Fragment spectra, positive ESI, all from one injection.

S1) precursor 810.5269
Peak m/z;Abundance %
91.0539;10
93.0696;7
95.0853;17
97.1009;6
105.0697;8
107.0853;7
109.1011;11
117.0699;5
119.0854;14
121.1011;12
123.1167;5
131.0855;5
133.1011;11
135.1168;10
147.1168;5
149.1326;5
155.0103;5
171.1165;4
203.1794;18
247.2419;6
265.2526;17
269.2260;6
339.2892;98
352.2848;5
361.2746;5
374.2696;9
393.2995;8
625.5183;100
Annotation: Level 3: PS 38:5 | C44H76NO10P | [M+H]+. tR 15.5 min.
Annotated peaks: 91.0539 C7H7+; 93.0696 C7H9+; 95.0853 C7H11+; 97.1009 C7H13+; 105.0697 C8H9+; 107.0853 C8H11+; 109.1011 C8H13+; 117.0699 C9H9+; 119.0854 C9H11+; 121.1011 C9H13+; 123.1167 C9H15+; 131.0855 C10H11+; 133.1011 C10H13+; 135.1168 C10H15+; 147.1168 C11H15+; 149.1326 C11H17+; 155.0103 C3H8O5P+; 171.1165 C13H15+; 203.1794 C15H23+; 247.2419 C18H31+; 265.2526 C18H33O+; 269.2260 C20H29+; 339.2892 C21H39O3+; 352.2848 C21H38NO3+; 361.2746 C23H37O3+; 374.2696 C23H36NO3+; 393.2995 C24H41O4+

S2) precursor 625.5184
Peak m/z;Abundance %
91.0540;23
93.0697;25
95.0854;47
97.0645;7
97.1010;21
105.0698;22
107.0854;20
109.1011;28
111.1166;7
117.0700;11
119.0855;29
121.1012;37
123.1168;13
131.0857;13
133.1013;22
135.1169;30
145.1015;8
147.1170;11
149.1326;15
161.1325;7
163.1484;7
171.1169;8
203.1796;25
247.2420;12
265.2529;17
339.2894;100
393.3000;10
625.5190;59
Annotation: The ion is C41H69O4+. tR 15.5 min.
Annotated peaks: 91.0540 C7H7+; 93.0697 C7H9+; 95.0854 C7H11+; 97.0645 C6H9O+; 97.1010 C7H13+; 105.0698 C8H9+; 107.0854 C8H11+; 109.1011 C8H13+; 111.1166 C8H15+; 117.0700 C9H9+; 119.0855 C9H11+; 121.1012 C9H13+; 123.1168 C9H15+; 131.0857 C10H11+; 133.1013 C10H13+; 135.1169 C10H15+; 145.1015 C11H13+; 147.1170 C11H15+; 149.1326 C11H17+; 161.1325 C12H17+; 163.1484 C12H19+; 171.1169 C13H15+; 203.1796 C15H23+; 247.2420 C18H31+; 265.2529 C18H33O+; 339.2894 C21H39O3+; 393.3000 C24H41O4+; 625.5190 precursor

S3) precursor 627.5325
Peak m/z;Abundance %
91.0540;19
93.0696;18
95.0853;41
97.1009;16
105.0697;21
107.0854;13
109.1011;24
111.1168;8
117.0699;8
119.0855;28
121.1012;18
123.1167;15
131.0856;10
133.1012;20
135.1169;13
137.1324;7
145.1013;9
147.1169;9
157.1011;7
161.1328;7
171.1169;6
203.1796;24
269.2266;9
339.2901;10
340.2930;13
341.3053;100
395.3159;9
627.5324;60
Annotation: Likely formula C41H72O5 ([M+H-H2O]+, ion C41H71O4+). tR 15.6 min.
Annotated peaks: 91.0540 C7H7+; 93.0696 C7H9+; 95.0853 C7H11+; 97.1009 C7H13+; 105.0697 C8H9+; 107.0854 C8H11+; 109.1011 C8H13+; 111.1168 C8H15+; 117.0699 C9H9+; 119.0855 C9H11+; 121.1012 C9H13+; 123.1167 C9H15+; 131.0856 C10H11+; 133.1012 C10H13+; 135.1169 C10H15+; 137.1324 C10H17+; 145.1013 C11H13+; 147.1169 C11H15+; 157.1011 C12H13+; 161.1328 C12H17+; 171.1169 C13H15+; 203.1796 C15H23+; 269.2266 C20H29+; 339.2901 C21H39O3+; 341.3053 C21H41O3+; 395.3159 C24H43O4+; 627.5324 precursor

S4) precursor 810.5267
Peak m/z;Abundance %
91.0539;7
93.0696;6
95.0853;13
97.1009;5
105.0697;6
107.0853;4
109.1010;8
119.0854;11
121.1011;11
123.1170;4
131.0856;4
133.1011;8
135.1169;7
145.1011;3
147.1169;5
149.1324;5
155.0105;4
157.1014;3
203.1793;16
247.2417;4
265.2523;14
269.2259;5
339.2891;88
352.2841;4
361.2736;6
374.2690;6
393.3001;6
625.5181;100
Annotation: PS 38:5, C44H76NO10P, [M+H]+; phosphatidylserine by its class-specific fragments. tR 15.6 min.
Annotated peaks: 91.0539 C7H7+; 93.0696 C7H9+; 95.0853 C7H11+; 97.1009 C7H13+; 105.0697 C8H9+; 107.0853 C8H11+; 109.1010 C8H13+; 119.0854 C9H11+; 121.1011 C9H13+; 133.1011 C10H13+; 135.1169 C10H15+; 147.1169 C11H15+; 149.1324 C11H17+; 203.1793 C15H23+; 247.2417 C18H31+; 265.2523 C18H33O+; 269.2259 C20H29+; 339.2891 C21H39O3+; 352.2841 C21H38NO3+; 361.2736 C23H37O3+; 374.2690 C23H36NO3+; 393.3001 C24H41O4+

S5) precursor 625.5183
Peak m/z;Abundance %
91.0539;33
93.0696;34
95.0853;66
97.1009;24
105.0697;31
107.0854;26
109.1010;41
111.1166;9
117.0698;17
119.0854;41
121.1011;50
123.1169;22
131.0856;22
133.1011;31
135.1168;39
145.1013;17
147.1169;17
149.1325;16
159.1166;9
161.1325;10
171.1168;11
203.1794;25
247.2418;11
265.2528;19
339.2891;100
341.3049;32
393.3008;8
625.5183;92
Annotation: The ion is C41H69O4+. tR 15.7 min.
Annotated peaks: 91.0539 C7H7+; 93.0696 C7H9+; 95.0853 C7H11+; 97.1009 C7H13+; 105.0697 C8H9+; 107.0854 C8H11+; 109.1010 C8H13+; 111.1166 C8H15+; 117.0698 C9H9+; 119.0854 C9H11+; 121.1011 C9H13+; 123.1169 C9H15+; 131.0856 C10H11+; 133.1011 C10H13+; 135.1168 C10H15+; 145.1013 C11H13+; 147.1169 C11H15+; 149.1325 C11H17+; 159.1166 C12H15+; 161.1325 C12H17+; 171.1168 C13H15+; 203.1794 C15H23+; 247.2418 C18H31+; 265.2528 C18H33O+; 339.2891 C21H39O3+; 341.3049 C21H41O3+; 393.3008 C24H41O4+; 625.5183 precursor

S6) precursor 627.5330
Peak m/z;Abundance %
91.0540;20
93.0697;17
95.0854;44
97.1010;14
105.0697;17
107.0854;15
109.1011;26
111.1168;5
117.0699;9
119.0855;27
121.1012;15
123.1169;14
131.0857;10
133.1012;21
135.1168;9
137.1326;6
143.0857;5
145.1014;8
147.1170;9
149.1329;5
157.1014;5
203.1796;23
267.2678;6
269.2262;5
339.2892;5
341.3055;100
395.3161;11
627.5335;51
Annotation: Likely formula C41H72O5 ([M+H-H2O]+, ion C41H71O4+). tR 15.7 min.
Annotated peaks: 91.0540 C7H7+; 93.0697 C7H9+; 95.0854 C7H11+; 97.1010 C7H13+; 105.0697 C8H9+; 107.0854 C8H11+; 109.1011 C8H13+; 111.1168 C8H15+; 117.0699 C9H9+; 119.0855 C9H11+; 121.1012 C9H13+; 123.1169 C9H15+; 131.0857 C10H11+; 133.1012 C10H13+; 135.1168 C10H15+; 137.1326 C10H17+; 143.0857 C11H11+; 145.1014 C11H13+; 147.1170 C11H15+; 149.1329 C11H17+; 157.1014 C12H13+; 203.1796 C15H23+; 267.2678 C18H35O+; 269.2262 C20H29+; 339.2892 C21H39O3+; 341.3055 C21H41O3+; 395.3161 C24H43O4+; 627.5335 precursor

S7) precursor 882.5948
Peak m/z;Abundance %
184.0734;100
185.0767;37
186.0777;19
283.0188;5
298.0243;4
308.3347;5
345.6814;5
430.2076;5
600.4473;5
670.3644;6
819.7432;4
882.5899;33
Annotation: Fragments are those of a phosphatidylcholine. Mass fits PC 44:10, C52H84NO8P, as [M+H]+. tR 15.8 min.
Annotated peaks: 184.0734 C5H15NO4P+

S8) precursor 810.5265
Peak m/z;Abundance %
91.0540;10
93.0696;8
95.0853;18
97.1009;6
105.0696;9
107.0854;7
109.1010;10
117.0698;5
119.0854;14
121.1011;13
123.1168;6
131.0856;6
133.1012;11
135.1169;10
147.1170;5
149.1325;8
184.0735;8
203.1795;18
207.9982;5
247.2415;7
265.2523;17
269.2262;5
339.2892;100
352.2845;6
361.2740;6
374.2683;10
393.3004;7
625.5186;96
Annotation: Lipid: PS 38:5 (C44H76NO10P, [M+H]+). tR 15.8 min.
Annotated peaks: 91.0540 C7H7+; 93.0696 C7H9+; 95.0853 C7H11+; 97.1009 C7H13+; 105.0696 C8H9+; 107.0854 C8H11+; 109.1010 C8H13+; 117.0698 C9H9+; 119.0854 C9H11+; 121.1011 C9H13+; 123.1168 C9H15+; 131.0856 C10H11+; 133.1012 C10H13+; 135.1169 C10H15+; 147.1170 C11H15+; 149.1325 C11H17+; 203.1795 C15H23+; 247.2415 C18H31+; 265.2523 C18H33O+; 269.2262 C20H29+; 339.2892 C21H39O3+; 352.2845 C21H38NO3+; 361.2740 C23H37O3+; 374.2683 C23H36NO3+; 393.3004 C24H41O4+

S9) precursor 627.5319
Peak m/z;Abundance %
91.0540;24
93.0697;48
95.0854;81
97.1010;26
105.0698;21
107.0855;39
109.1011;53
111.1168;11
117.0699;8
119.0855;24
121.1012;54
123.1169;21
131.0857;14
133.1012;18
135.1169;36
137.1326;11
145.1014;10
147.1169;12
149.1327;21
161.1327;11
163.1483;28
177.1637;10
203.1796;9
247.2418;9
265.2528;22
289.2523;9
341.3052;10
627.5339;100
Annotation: Likely formula C41H72O5 ([M+H-H2O]+, ion C41H71O4+). Likely class: Glycerolipids. tR 15.9 min.
Annotated peaks: 91.0540 C7H7+; 93.0697 C7H9+; 95.0854 C7H11+; 97.1010 C7H13+; 105.0698 C8H9+; 107.0855 C8H11+; 109.1011 C8H13+; 111.1168 C8H15+; 117.0699 C9H9+; 119.0855 C9H11+; 121.1012 C9H13+; 123.1169 C9H15+; 131.0857 C10H11+; 133.1012 C10H13+; 135.1169 C10H15+; 137.1326 C10H17+; 145.1014 C11H13+; 147.1169 C11H15+; 149.1327 C11H17+; 161.1327 C12H17+; 163.1483 C12H19+; 177.1637 C13H21+; 203.1796 C15H23+; 247.2418 C18H31+; 265.2528 C18H33O+; 289.2523 C20H33O+; 341.3052 C21H41O3+; 627.5339 precursor

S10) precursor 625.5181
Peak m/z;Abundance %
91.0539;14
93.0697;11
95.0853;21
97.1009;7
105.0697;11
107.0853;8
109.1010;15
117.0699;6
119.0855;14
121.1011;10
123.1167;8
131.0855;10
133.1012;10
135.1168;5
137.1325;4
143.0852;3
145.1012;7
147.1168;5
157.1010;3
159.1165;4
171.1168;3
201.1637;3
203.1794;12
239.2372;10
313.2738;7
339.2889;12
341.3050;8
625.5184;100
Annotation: The ion is C41H69O4+. Likely class: Glycerolipids. tR 16.0 min.
Annotated peaks: 91.0539 C7H7+; 93.0697 C7H9+; 95.0853 C7H11+; 97.1009 C7H13+; 105.0697 C8H9+; 107.0853 C8H11+; 109.1010 C8H13+; 117.0699 C9H9+; 119.0855 C9H11+; 121.1011 C9H13+; 123.1167 C9H15+; 131.0855 C10H11+; 133.1012 C10H13+; 135.1168 C10H15+; 137.1325 C10H17+; 143.0852 C11H11+; 145.1012 C11H13+; 147.1168 C11H15+; 157.1010 C12H13+; 159.1165 C12H15+; 171.1168 C13H15+; 201.1637 C15H21+; 203.1794 C15H23+; 239.2372 C16H31O+; 313.2738 C19H37O3+; 339.2889 C21H39O3+; 341.3050 C21H41O3+; 625.5184 precursor

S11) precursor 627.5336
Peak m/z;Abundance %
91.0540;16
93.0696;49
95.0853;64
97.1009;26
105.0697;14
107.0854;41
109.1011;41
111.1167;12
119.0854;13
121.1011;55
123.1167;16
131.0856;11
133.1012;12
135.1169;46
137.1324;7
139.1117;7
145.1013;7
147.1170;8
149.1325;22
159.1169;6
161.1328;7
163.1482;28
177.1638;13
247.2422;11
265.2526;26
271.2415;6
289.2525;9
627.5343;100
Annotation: Likely formula C41H72O5 ([M+H-H2O]+, ion C41H71O4+). tR 16.1 min.
Annotated peaks: 91.0540 C7H7+; 93.0696 C7H9+; 95.0853 C7H11+; 97.1009 C7H13+; 105.0697 C8H9+; 107.0854 C8H11+; 109.1011 C8H13+; 111.1167 C8H15+; 119.0854 C9H11+; 121.1011 C9H13+; 123.1167 C9H15+; 131.0856 C10H11+; 133.1012 C10H13+; 135.1169 C10H15+; 137.1324 C10H17+; 139.1117 C9H15O+; 145.1013 C11H13+; 147.1170 C11H15+; 149.1325 C11H17+; 159.1169 C12H15+; 161.1328 C12H17+; 163.1482 C12H19+; 177.1638 C13H21+; 247.2422 C18H31+; 265.2526 C18H33O+; 271.2415 C20H31+; 289.2525 C20H33O+; 627.5343 precursor

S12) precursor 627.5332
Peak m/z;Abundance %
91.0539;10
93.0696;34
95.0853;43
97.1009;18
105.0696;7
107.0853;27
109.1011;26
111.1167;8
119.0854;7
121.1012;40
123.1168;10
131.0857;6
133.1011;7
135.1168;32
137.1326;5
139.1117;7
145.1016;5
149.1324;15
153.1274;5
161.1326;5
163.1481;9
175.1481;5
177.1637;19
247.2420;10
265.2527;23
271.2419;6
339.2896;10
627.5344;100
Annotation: Likely formula C41H72O5 ([M+H-H2O]+, ion C41H71O4+). tR 16.3 min.
Annotated peaks: 91.0539 C7H7+; 93.0696 C7H9+; 95.0853 C7H11+; 97.1009 C7H13+; 105.0696 C8H9+; 107.0853 C8H11+; 109.1011 C8H13+; 111.1167 C8H15+; 119.0854 C9H11+; 121.1012 C9H13+; 123.1168 C9H15+; 131.0857 C10H11+; 133.1011 C10H13+; 135.1168 C10H15+; 137.1326 C10H17+; 139.1117 C9H15O+; 145.1016 C11H13+; 149.1324 C11H17+; 153.1274 C10H17O+; 161.1326 C12H17+; 163.1481 C12H19+; 175.1481 C13H19+; 177.1637 C13H21+; 247.2420 C18H31+; 265.2527 C18H33O+; 271.2419 C20H31+; 339.2896 C21H39O3+; 627.5344 precursor

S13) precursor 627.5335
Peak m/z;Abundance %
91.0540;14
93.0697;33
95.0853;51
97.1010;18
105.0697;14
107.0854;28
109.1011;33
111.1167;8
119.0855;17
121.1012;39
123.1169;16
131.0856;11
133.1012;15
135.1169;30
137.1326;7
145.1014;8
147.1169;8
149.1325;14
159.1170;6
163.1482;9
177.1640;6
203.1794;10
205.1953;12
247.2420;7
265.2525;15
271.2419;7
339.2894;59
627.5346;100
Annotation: Likely formula C41H72O5 ([M+H-H2O]+, ion C41H71O4+). tR 16.4 min.
Annotated peaks: 91.0540 C7H7+; 93.0697 C7H9+; 95.0853 C7H11+; 97.1010 C7H13+; 105.0697 C8H9+; 107.0854 C8H11+; 109.1011 C8H13+; 111.1167 C8H15+; 119.0855 C9H11+; 121.1012 C9H13+; 123.1169 C9H15+; 131.0856 C10H11+; 133.1012 C10H13+; 135.1169 C10H15+; 137.1326 C10H17+; 145.1014 C11H13+; 147.1169 C11H15+; 149.1325 C11H17+; 159.1170 C12H15+; 163.1482 C12H19+; 177.1640 C13H21+; 203.1794 C15H23+; 205.1953 C15H25+; 247.2420 C18H31+; 265.2525 C18H33O+; 271.2419 C20H31+; 339.2894 C21H39O3+; 627.5346 precursor

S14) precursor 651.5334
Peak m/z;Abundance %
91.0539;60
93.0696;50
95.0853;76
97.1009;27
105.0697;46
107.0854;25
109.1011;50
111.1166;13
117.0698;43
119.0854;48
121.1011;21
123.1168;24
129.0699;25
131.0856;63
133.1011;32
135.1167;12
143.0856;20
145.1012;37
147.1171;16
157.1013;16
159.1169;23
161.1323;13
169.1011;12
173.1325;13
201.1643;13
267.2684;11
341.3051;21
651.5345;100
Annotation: Likely formula C43H72O5 ([M+H-H2O]+, ion C43H71O4+). Likely class: Glycerolipids. tR 16.6 min.
Annotated peaks: 91.0539 C7H7+; 93.0696 C7H9+; 95.0853 C7H11+; 97.1009 C7H13+; 105.0697 C8H9+; 107.0854 C8H11+; 109.1011 C8H13+; 111.1166 C8H15+; 117.0698 C9H9+; 119.0854 C9H11+; 121.1011 C9H13+; 123.1168 C9H15+; 129.0699 C10H9+; 131.0856 C10H11+; 133.1011 C10H13+; 135.1167 C10H15+; 143.0856 C11H11+; 145.1012 C11H13+; 147.1171 C11H15+; 157.1013 C12H13+; 159.1169 C12H15+; 161.1323 C12H17+; 169.1011 C13H13+; 173.1325 C13H17+; 201.1643 C15H21+; 267.2684 C18H35O+; 341.3051 C21H41O3+; 651.5345 precursor

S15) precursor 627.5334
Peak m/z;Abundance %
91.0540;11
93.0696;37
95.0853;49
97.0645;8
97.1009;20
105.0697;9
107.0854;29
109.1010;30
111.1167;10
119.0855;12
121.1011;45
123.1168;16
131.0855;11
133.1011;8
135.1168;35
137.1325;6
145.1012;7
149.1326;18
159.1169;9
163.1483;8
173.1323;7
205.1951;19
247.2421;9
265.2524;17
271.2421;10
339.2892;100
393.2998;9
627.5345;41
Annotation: Likely formula C41H72O5 ([M+H-H2O]+, ion C41H71O4+). tR 16.6 min.
Annotated peaks: 91.0540 C7H7+; 93.0696 C7H9+; 95.0853 C7H11+; 97.0645 C6H9O+; 97.1009 C7H13+; 105.0697 C8H9+; 107.0854 C8H11+; 109.1010 C8H13+; 111.1167 C8H15+; 119.0855 C9H11+; 121.1011 C9H13+; 123.1168 C9H15+; 131.0855 C10H11+; 133.1011 C10H13+; 135.1168 C10H15+; 137.1325 C10H17+; 145.1012 C11H13+; 149.1326 C11H17+; 159.1169 C12H15+; 163.1483 C12H19+; 173.1323 C13H17+; 205.1951 C15H25+; 247.2421 C18H31+; 265.2524 C18H33O+; 271.2421 C20H31+; 339.2892 C21H39O3+; 393.2998 C24H41O4+; 627.5345 precursor

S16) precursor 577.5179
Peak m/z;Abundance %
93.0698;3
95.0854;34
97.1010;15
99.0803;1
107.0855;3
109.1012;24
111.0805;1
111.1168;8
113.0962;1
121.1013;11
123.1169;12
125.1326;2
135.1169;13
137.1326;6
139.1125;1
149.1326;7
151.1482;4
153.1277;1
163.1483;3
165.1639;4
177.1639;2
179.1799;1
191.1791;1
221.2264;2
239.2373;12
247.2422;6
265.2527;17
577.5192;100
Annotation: The ion is C37H69O4+. Likely class: Glycerolipids. tR 16.6 min.
Annotated peaks: 93.0698 C7H9+; 95.0854 C7H11+; 97.1010 C7H13+; 107.0855 C8H11+; 109.1012 C8H13+; 111.1168 C8H15+; 121.1013 C9H13+; 123.1169 C9H15+; 125.1326 C9H17+; 135.1169 C10H15+; 137.1326 C10H17+; 149.1326 C11H17+; 151.1482 C11H19+; 153.1277 C10H17O+; 163.1483 C12H19+; 165.1639 C12H21+; 177.1639 C13H21+; 221.2264 C16H29+; 239.2373 C16H31O+; 247.2422 C18H31+; 265.2527 C18H33O+; 577.5192 precursor

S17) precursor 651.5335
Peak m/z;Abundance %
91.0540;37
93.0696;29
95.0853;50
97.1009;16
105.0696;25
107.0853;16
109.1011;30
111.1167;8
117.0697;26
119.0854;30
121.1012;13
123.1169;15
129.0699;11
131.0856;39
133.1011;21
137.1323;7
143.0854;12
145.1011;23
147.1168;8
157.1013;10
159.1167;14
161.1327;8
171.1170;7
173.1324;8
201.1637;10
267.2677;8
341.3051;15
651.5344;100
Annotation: Likely formula C43H72O5 ([M+H-H2O]+, ion C43H71O4+). tR 16.7 min.
Annotated peaks: 91.0540 C7H7+; 93.0696 C7H9+; 95.0853 C7H11+; 97.1009 C7H13+; 105.0696 C8H9+; 107.0853 C8H11+; 109.1011 C8H13+; 111.1167 C8H15+; 117.0697 C9H9+; 119.0854 C9H11+; 121.1012 C9H13+; 123.1169 C9H15+; 129.0699 C10H9+; 131.0856 C10H11+; 133.1011 C10H13+; 137.1323 C10H17+; 143.0854 C11H11+; 145.1011 C11H13+; 147.1168 C11H15+; 157.1013 C12H13+; 159.1167 C12H15+; 161.1327 C12H17+; 171.1170 C13H15+; 173.1324 C13H17+; 201.1637 C15H21+; 267.2677 C18H35O+; 341.3051 C21H41O3+; 651.5344 precursor

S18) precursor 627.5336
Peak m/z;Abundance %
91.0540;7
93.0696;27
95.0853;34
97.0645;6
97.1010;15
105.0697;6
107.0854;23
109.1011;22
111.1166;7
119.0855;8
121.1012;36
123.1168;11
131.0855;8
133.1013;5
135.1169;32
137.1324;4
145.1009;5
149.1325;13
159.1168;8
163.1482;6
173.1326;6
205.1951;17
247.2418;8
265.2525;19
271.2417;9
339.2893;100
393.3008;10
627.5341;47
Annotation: Likely formula C41H72O5 ([M+H-H2O]+, ion C41H71O4+). Likely class: Glycerolipids. tR 16.7 min.
Annotated peaks: 91.0540 C7H7+; 93.0696 C7H9+; 95.0853 C7H11+; 97.0645 C6H9O+; 97.1010 C7H13+; 105.0697 C8H9+; 107.0854 C8H11+; 109.1011 C8H13+; 111.1166 C8H15+; 119.0855 C9H11+; 121.1012 C9H13+; 123.1168 C9H15+; 131.0855 C10H11+; 133.1013 C10H13+; 135.1169 C10H15+; 137.1324 C10H17+; 145.1009 C11H13+; 149.1325 C11H17+; 159.1168 C12H15+; 163.1482 C12H19+; 173.1326 C13H17+; 205.1951 C15H25+; 247.2418 C18H31+; 265.2525 C18H33O+; 271.2417 C20H31+; 339.2893 C21H39O3+; 393.3008 C24H41O4+; 627.5341 precursor

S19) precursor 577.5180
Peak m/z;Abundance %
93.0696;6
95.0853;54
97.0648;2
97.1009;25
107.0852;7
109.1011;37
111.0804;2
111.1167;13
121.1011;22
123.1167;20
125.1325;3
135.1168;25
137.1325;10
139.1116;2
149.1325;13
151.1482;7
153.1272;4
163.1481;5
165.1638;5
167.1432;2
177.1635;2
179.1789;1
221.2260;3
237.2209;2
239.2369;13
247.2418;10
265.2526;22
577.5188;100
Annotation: The ion is C37H69O4+. Likely class: Glycerolipids. tR 16.8 min.
Annotated peaks: 93.0696 C7H9+; 95.0853 C7H11+; 97.1009 C7H13+; 107.0852 C8H11+; 109.1011 C8H13+; 111.0804 C7H11O+; 111.1167 C8H15+; 121.1011 C9H13+; 123.1167 C9H15+; 125.1325 C9H17+; 135.1168 C10H15+; 137.1325 C10H17+; 149.1325 C11H17+; 151.1482 C11H19+; 153.1272 C10H17O+; 163.1481 C12H19+; 165.1638 C12H21+; 221.2260 C16H29+; 237.2209 C16H29O+; 239.2369 C16H31O+; 247.2418 C18H31+; 265.2526 C18H33O+; 577.5188 precursor

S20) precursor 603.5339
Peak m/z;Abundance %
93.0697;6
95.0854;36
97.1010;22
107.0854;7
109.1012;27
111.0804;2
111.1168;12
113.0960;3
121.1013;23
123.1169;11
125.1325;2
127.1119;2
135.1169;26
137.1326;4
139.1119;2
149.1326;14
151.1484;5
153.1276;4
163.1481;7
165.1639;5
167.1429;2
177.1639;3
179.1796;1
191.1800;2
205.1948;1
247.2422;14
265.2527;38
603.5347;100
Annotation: Likely formula C39H72O5 ([M+H-H2O]+, ion C39H71O4+). tR 16.8 min.
Annotated peaks: 93.0697 C7H9+; 95.0854 C7H11+; 97.1010 C7H13+; 107.0854 C8H11+; 109.1012 C8H13+; 111.0804 C7H11O+; 111.1168 C8H15+; 113.0960 C7H13O+; 121.1013 C9H13+; 123.1169 C9H15+; 125.1325 C9H17+; 127.1119 C8H15O+; 135.1169 C10H15+; 137.1326 C10H17+; 139.1119 C9H15O+; 149.1326 C11H17+; 151.1484 C11H19+; 153.1276 C10H17O+; 163.1481 C12H19+; 165.1639 C12H21+; 167.1429 C11H19O+; 177.1639 C13H21+; 191.1800 C14H23+; 247.2422 C18H31+; 265.2527 C18H33O+; 603.5347 precursor

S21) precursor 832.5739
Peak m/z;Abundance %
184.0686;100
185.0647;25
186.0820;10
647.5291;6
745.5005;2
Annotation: Not annotated. tR 16.9 min.

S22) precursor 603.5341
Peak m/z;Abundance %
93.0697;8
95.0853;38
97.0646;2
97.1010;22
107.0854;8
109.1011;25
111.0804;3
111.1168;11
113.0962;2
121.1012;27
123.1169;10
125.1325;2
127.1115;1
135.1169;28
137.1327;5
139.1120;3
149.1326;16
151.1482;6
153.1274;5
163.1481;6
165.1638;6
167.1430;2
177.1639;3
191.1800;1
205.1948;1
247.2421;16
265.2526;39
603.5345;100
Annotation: Likely formula C39H72O5 ([M+H-H2O]+, ion C39H71O4+). Likely class: Glycerolipids. tR 17.0 min.
Annotated peaks: 93.0697 C7H9+; 95.0853 C7H11+; 97.1010 C7H13+; 107.0854 C8H11+; 109.1011 C8H13+; 111.0804 C7H11O+; 111.1168 C8H15+; 113.0962 C7H13O+; 121.1012 C9H13+; 123.1169 C9H15+; 125.1325 C9H17+; 135.1169 C10H15+; 137.1327 C10H17+; 139.1120 C9H15O+; 149.1326 C11H17+; 151.1482 C11H19+; 153.1274 C10H17O+; 163.1481 C12H19+; 165.1638 C12H21+; 167.1430 C11H19O+; 177.1639 C13H21+; 247.2421 C18H31+; 265.2526 C18H33O+; 603.5345 precursor

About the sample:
Sample origin: Homo sapiens
MS platform: LTQ Orbitrap Velos
Strain: Huh7 cell line
Method: positive ion mode lipidomics, LC-MS/MS
Material: cultured cells (lipid extract)
Treatment: Zika virus infection
Time: 48 h post infection
Title: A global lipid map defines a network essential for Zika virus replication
Tags: lipidomics, Zika virus
